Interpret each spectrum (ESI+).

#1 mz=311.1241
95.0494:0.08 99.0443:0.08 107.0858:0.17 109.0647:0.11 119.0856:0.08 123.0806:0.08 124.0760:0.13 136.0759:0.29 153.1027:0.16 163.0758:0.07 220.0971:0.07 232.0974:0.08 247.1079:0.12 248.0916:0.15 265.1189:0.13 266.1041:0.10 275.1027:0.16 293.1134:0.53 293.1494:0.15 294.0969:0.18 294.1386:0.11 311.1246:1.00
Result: Composition C14H19N2O6+; not identified further. Confidence 0.99. It comes off at 105 s.
Assigned peaks: 311.1246: C14H19N2O6+ precursor; 294.0969: C14H16NO6+ (loss of NH3); 293.1134: C14H17N2O5+ (loss of H2O); 275.1027: C14H15N2O4+ (loss of 2 H2O); 265.1189: C13H17N2O4+ (loss of CH2O2); 248.0916: C13H14NO4+ (loss of CH5NO2); 247.1079: C13H15N2O3+ (loss of CH2O2 + H2O); 232.0974: C13H14NO3+ (loss of CH5NO3); 220.0971: C12H14NO3+ (loss of C2H5NO3); 163.0758: C10H11O2+; 153.1027: C8H13N2O+; 136.0759: C8H10NO+; 124.0760: C7H10NO+; 119.0856: C9H11+; 109.0647: C7H9O+; 107.0858: C8H11+; 99.0443: C5H7O2+; 95.0494: C6H7O+

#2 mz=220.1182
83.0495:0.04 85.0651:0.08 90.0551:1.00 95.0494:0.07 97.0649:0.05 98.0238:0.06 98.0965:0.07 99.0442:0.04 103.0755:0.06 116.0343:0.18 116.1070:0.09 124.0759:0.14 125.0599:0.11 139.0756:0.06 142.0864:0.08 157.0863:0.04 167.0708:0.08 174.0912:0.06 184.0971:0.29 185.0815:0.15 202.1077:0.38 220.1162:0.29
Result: Composition C9H18NO5+; not identified further. Likely class: Organooxygen compounds. Confidence 1.00. It comes off at 106 s.
Assigned peaks: 220.1162: C9H18NO5+ precursor; 202.1077: C9H16NO4+ (loss of H2O); 185.0815: C9H13O4+ (loss of H2O + NH3); 184.0971: C9H14NO3+ (loss of 2 H2O); 167.0708: C9H11O3+ (loss of 2 H2O + NH3); 157.0863: C8H13O3+ (loss of CH5NO2); 142.0864: C7H12NO2+ (loss of C2H6O3); 139.0756: C8H11O2+ (loss of CH7NO3); 125.0599: C7H9O2+ (loss of C2H9NO3); 124.0759: C7H10NO+ (loss of C2H8O4); 116.1070: C6H14NO+; 116.0343: C4H6NO3+; 103.0755: C5H11O2+; 99.0442: C5H7O2+; 98.0965: C6H12N+; 98.0238: C4H4NO2+; 97.0649: C6H9O+; 95.0494: C6H7O+; 90.0551: C3H8NO2+; 85.0651: C5H9O+; 83.0495: C5H7O+

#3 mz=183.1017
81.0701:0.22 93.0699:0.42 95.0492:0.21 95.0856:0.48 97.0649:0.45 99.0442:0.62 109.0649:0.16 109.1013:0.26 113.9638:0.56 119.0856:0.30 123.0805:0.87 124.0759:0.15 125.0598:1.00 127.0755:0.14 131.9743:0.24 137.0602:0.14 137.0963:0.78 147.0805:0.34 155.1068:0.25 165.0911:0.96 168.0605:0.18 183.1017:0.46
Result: C10H15O3+; most likely C10H14O3 as [M+H]+. No structure assigned. Confidence 0.85. It comes off at 107 s.
Assigned peaks: 183.1017: C10H15O3+ precursor; 165.0911: C10H13O2+ (loss of H2O); 155.1068: C9H15O2+ (loss of CO); 147.0805: C10H11O+ (loss of 2 H2O); 137.0963: C9H13O+ (loss of CH2O2); 137.0602: C8H9O2+ (loss of C2H6O); 127.0755: C7H11O2+ (loss of C3H4O); 125.0598: C7H9O2+ (loss of C3H6O); 119.0856: C9H11+ (loss of CH2O2 + H2O); 109.1013: C8H13+ (loss of C2H2O3); 109.0649: C7H9O+ (loss of C3H6O2); 99.0442: C5H7O2+ (loss of C5H8O); 97.0649: C6H9O+ (loss of C4H6O2); 95.0856: C7H11+ (loss of C3H4O3); 95.0492: C6H7O+ (loss of C4H8O2); 93.0699: C7H9+ (loss of C3H6O3); 81.0701: C6H9+

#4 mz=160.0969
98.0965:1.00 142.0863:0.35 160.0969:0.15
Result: C7H14NO3+; most likely C7H13NO3 as [M+H]+. No structure assigned. Confidence 0.93. It comes off at 107 s.
Assigned peaks: 160.0969: C7H14NO3+ precursor; 142.0863: C7H12NO2+ (loss of H2O); 98.0965: C6H12N+ (loss of CH2O3)

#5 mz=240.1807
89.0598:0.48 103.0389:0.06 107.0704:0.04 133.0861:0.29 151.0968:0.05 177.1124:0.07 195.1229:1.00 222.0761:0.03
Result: C10H26NO5+; most likely C10H22O5 as [M+NH4]+. No structure assigned. Likely class: Organooxygen compounds. Confidence 0.94. It comes off at 105 s.
Structure candidates for C10H22O5 [M+NH4]+, most likely first: 3,6,9,12-Tetraoxatetradecan-1-ol, CCOCCOCCOCCOCCO 43%; none of these 57%
Assigned peaks: 195.1229: C8H19O5+ (loss of C2H7N); 177.1124: C8H17O4+ (loss of C2H9NO); 151.0968: C6H15O4+ (loss of C4H11NO); 107.0704: C4H11O3+; 103.0389: C4H7O3+; 89.0598: C4H9O2+

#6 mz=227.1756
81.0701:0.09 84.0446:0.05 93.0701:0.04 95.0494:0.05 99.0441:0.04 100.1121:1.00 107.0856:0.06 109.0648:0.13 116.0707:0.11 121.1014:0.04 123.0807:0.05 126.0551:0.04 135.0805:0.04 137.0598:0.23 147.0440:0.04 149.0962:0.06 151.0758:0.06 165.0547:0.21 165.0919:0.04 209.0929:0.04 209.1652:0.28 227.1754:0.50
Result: Composition C12H23N2O2+; not identified further. Confidence 0.95. It comes off at 105 s.
Assigned peaks: 227.1754: C12H23N2O2+ precursor; 209.1652: C12H21N2O+ (loss of H2O); 149.0962: C10H13O+ (loss of C2H10N2O); 135.0805: C9H11O+ (loss of C3H12N2O); 126.0551: C6H8NO2+; 116.0707: C5H10NO2+; 109.0648: C7H9O+; 107.0856: C8H11+; 100.1121: C6H14N+; 99.0441: C5H7O2+; 95.0494: C6H7O+; 93.0701: C7H9+; 84.0446: C4H6NO+; 81.0701: C6H9+

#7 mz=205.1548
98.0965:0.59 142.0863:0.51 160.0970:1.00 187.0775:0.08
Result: Composition C9H21N2O3+; not identified further. Confidence 1.00. It comes off at 104 s.
Assigned peaks: 160.0970: C7H14NO3+ (loss of C2H7N); 142.0863: C7H12NO2+ (loss of C2H9NO); 98.0965: C6H12N+

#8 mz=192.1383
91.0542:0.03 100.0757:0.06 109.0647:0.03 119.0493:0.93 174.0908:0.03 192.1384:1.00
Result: Composition C12H18NO+; not identified further. Likely class: Benzene and substituted derivatives. Confidence 1.00. It comes off at 107 s.
Assigned peaks: 192.1384: C12H18NO+ precursor; 119.0493: C8H7O+ (loss of C4H11N); 100.0757: C5H10NO+ (loss of C7H8)

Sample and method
Source given for the study: environmental samples
MS platform: Q Exactive
Study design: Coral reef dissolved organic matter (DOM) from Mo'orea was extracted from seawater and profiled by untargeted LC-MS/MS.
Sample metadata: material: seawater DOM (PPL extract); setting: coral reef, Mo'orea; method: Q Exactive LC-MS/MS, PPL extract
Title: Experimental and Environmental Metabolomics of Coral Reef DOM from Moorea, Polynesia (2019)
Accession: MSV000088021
